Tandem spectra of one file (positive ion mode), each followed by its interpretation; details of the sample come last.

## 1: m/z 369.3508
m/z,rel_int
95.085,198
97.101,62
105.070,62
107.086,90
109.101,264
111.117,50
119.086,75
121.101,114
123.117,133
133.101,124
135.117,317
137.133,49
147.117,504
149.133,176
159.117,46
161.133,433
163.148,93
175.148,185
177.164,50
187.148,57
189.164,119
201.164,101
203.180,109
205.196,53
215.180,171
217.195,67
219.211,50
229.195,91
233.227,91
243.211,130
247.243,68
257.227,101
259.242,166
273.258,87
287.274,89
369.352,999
Ion formula C27H45+; adduct and structure open. Likely class: Steroids and steroid derivatives. (p = 1.00). RT 71.5 min.
Fragment ions: 369.352: C27H45+ precursor | 287.274: C21H35+ (C6H10 lost) | 273.258: C20H33+ (C7H12 lost) | 259.242: C19H31+ | 257.227: C19H29+ | 247.243: C18H31+ | 243.211: C18H27+ | 233.227: C17H29+ | 229.195: C17H25+ | 219.211: C16H27+ | 217.195: C16H25+ | 215.180: C16H23+ | 205.196: C15H25+ | 203.180: C15H23+ | 201.164: C15H21+ | 189.164: C14H21+ | 187.148: C14H19+ | 177.164: C13H21+ | 175.148: C13H19+ | 163.148: C12H19+ | 161.133: C12H17+ | 159.117: C12H15+ | 149.133: C11H17+ | 147.117: C11H15+ | 137.133: C10H17+ | 135.117: C10H15+ | 133.101: C10H13+ | 123.117: C9H15+ | 121.101: C9H13+ | 119.086: C9H11+ | 111.117: C8H15+ | 109.101: C8H13+ | 107.086: C8H11+ | 105.070: C8H9+ | 97.101: C7H13+ | 95.085: C7H11+

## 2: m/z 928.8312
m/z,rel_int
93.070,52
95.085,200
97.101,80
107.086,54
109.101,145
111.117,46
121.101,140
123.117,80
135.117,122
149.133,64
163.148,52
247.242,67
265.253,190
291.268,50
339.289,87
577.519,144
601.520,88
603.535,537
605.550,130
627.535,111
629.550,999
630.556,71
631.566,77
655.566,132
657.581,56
triacylglycerol; TG 56:4; C59H106O6; [M+NH4]+. RT 71.6 min.
Fragment ions: 657.581: C43H77O4+ | 655.566: C43H75O4+ | 631.566: C41H75O4+ | 629.550: C41H73O4+ | 627.535: C41H71O4+ | 605.550: C39H73O4+ | 603.535: C39H71O4+ | 601.520: C39H69O4+ | 577.519: C37H69O4+ | 339.289: C21H39O3+ | 291.268: C20H35O+ | 265.253: C18H33O+ | 247.242: C18H31+ | 163.148: C12H19+ | 149.133: C11H17+ | 135.117: C10H15+ | 123.117: C9H15+ | 121.101: C9H13+ | 111.117: C8H15+ | 109.101: C8H13+ | 107.086: C8H11+ | 97.101: C7H13+ | 95.085: C7H11+ | 93.070: C7H9+

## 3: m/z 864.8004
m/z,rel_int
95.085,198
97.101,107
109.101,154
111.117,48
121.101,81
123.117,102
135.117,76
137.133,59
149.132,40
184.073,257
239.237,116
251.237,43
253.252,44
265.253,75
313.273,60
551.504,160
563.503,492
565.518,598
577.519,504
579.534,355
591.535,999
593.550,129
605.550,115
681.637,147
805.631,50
Lipid: TG 51:1 (C54H102O6, [M+NH4]+). RT 71.8 min.
Fragment ions: 681.637: C43H85O5+ | 605.550: C39H73O4+ | 593.550: C38H73O4+ | 591.535: C38H71O4+ | 579.534: C37H71O4+ | 577.519: C37H69O4+ | 565.518: C36H69O4+ | 563.503: C36H67O4+ | 551.504: C35H67O4+ | 313.273: C19H37O3+ | 265.253: C18H33O+ | 253.252: C17H33O+ | 251.237: C17H31O+ | 239.237: C16H31O+ | 149.132: C11H17+ | 137.133: C10H17+ | 135.117: C10H15+ | 123.117: C9H15+ | 121.101: C9H13+ | 111.117: C8H15+ | 109.101: C8H13+ | 97.101: C7H13+ | 95.085: C7H11+

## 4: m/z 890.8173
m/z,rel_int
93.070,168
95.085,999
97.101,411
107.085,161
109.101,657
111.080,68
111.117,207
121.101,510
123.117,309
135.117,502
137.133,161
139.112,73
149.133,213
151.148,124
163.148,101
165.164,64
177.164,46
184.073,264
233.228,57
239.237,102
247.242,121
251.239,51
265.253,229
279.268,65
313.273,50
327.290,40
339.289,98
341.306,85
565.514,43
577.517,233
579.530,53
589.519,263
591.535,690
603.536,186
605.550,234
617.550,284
triacylglycerol; TG 53:2; C56H104O6; [M+NH4]+. Sum composition; the individual chains are not resolved. RT 71.8 min.
Fragment ions: 617.550: C40H73O4+ | 605.550: C39H73O4+ | 603.536: C39H71O4+ | 591.535: C38H71O4+ | 589.519: C38H69O4+ | 577.517: C37H69O4+ | 341.306: C21H41O3+ | 339.289: C21H39O3+ | 327.290: C20H39O3+ | 313.273: C19H37O3+ | 279.268: C19H35O+ | 265.253: C18H33O+ | 247.242: C18H31+ | 239.237: C16H31O+ | 177.164: C13H21+ | 165.164: C12H21+ | 163.148: C12H19+ | 151.148: C11H19+ | 149.133: C11H17+ | 139.112: C9H15O+ | 137.133: C10H17+ | 135.117: C10H15+ | 123.117: C9H15+ | 121.101: C9H13+ | 111.117: C8H15+ | 111.080: C7H11O+ | 109.101: C8H13+ | 107.085: C8H11+ | 97.101: C7H13+ | 95.085: C7H11+ | 93.070: C7H9+

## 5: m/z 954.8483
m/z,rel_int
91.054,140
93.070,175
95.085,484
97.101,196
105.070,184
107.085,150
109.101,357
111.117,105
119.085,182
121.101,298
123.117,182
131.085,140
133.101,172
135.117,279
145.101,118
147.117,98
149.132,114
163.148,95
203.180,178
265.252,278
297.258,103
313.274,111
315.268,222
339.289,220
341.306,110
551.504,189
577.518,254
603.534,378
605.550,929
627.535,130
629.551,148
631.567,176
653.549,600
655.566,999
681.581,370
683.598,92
[M+NH4]+ of TG 58:5, C61H108O6 (rule-based lipid annotation). RT 71.8 min.
Fragment ions: 683.598: C45H79O4+ | 681.581: C45H77O4+ | 655.566: C43H75O4+ | 653.549: C43H73O4+ | 631.567: C41H75O4+ | 629.551: C41H73O4+ | 627.535: C41H71O4+ | 605.550: C39H73O4+ | 603.534: C39H71O4+ | 577.518: C37H69O4+ | 551.504: C35H67O4+ | 341.306: C21H41O3+ | 339.289: C21H39O3+ | 315.268: C22H35O+ | 313.274: C19H37O3+ | 297.258: C22H33+ | 265.252: C18H33O+ | 203.180: C15H23+ | 163.148: C12H19+ | 149.132: C11H17+ | 147.117: C11H15+ | 145.101: C11H13+ | 135.117: C10H15+ | 133.101: C10H13+ | 131.085: C10H11+ | 123.117: C9H15+ | 121.101: C9H13+ | 119.085: C9H11+ | 111.117: C8H15+ | 109.101: C8H13+ | 107.085: C8H11+ | 105.070: C8H9+ | 97.101: C7H13+ | 95.085: C7H11+ | 93.070: C7H9+ | 91.054: C7H7+

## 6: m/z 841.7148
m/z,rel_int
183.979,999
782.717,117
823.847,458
No confident match or formula. RT 72.0 min.

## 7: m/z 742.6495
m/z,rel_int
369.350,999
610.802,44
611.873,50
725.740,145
[M+NH4]+ of CE 24:6, C51H80O2 (rule-based lipid annotation). RT 72.5 min.
Fragment ions: 369.350: C27H45+

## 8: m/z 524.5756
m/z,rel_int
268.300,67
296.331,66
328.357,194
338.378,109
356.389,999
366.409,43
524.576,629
Ion formula C35H74NO+; adduct and structure open. Likely class: Organonitrogen compounds. (p = 0.98). RT 72.6 min.
Fragment ions: 524.576: C35H74NO+ precursor | 366.409: C25H52N+ | 356.389: C23H50NO+ | 338.378: C23H48N+ | 328.357: C21H46NO+ | 296.331: C20H42N+ | 268.300: C18H38N+

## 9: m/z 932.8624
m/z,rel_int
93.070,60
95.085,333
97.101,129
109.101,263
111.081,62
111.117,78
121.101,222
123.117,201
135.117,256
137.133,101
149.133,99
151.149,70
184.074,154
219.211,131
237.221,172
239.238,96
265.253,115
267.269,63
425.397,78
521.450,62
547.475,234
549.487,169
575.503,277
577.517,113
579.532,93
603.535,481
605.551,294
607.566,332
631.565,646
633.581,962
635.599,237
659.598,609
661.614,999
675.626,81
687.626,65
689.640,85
triacylglycerol; TG 56:2; C59H110O6; [M+NH4]+. RT 72.9 min.
Fragment ions: 687.626: C45H83O4+ | 675.626: C44H83O4+ | 661.614: C43H81O4+ | 659.598: C43H79O4+ | 635.599: C41H79O4+ | 633.581: C41H77O4+ | 631.565: C41H75O4+ | 607.566: C39H75O4+ | 605.551: C39H73O4+ | 603.535: C39H71O4+ | 579.532: C37H71O4+ | 577.517: C37H69O4+ | 575.503: C37H67O4+ | 549.487: C35H65O4+ | 425.397: C27H53O3+ | 267.269: C18H35O+ | 265.253: C18H33O+ | 237.221: C16H29O+ | 219.211: C16H27+ | 151.149: C11H19+ | 149.133: C11H17+ | 137.133: C10H17+ | 135.117: C10H15+ | 123.117: C9H15+ | 121.101: C9H13+ | 111.117: C8H15+ | 111.081: C7H11O+ | 109.101: C8H13+ | 97.101: C7H13+ | 95.085: C7H11+ | 93.070: C7H9+

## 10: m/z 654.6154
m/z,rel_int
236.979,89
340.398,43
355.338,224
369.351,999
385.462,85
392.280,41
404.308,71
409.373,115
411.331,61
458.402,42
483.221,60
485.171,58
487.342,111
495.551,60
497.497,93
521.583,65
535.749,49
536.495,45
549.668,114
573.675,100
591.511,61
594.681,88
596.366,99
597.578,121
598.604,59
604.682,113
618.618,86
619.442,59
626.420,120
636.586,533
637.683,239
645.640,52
[M+NH4]+ of CE 17:1, C44H76O2 (rule-based lipid annotation). RT 73.0 min.
Fragment ions: 636.586: C44H76O2+• | 495.551: C34H71O+ | 369.351: C27H45+

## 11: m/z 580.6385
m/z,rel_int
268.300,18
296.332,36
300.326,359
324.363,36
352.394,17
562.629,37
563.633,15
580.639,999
C39H82NO+; most likely C39H81NO as [M+H]+. No structure assigned. Likely class: Organonitrogen compounds. (p = 0.74). RT 73.2 min.
Fragment ions: 580.639: C39H82NO+ precursor | 562.629: C39H80N+ (H2O lost) | 352.394: C24H50N+ | 324.363: C22H46N+ | 300.326: C19H42NO+ | 296.332: C20H42N+ | 268.300: C18H38N+

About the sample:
Sample origin: Homo sapiens
Mass spectrometer: LTQ Orbitrap Velos
Study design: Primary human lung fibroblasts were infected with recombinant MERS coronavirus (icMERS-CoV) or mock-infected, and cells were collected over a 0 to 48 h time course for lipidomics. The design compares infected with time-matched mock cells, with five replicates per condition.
Sample metadata: method: lipidomics LC-MS/MS, positive mode, HSS T3, LTQ Orbitrap Velos; time: 36 h; material: primary lung fibroblasts; treatment: mock infection (no virus)
Study: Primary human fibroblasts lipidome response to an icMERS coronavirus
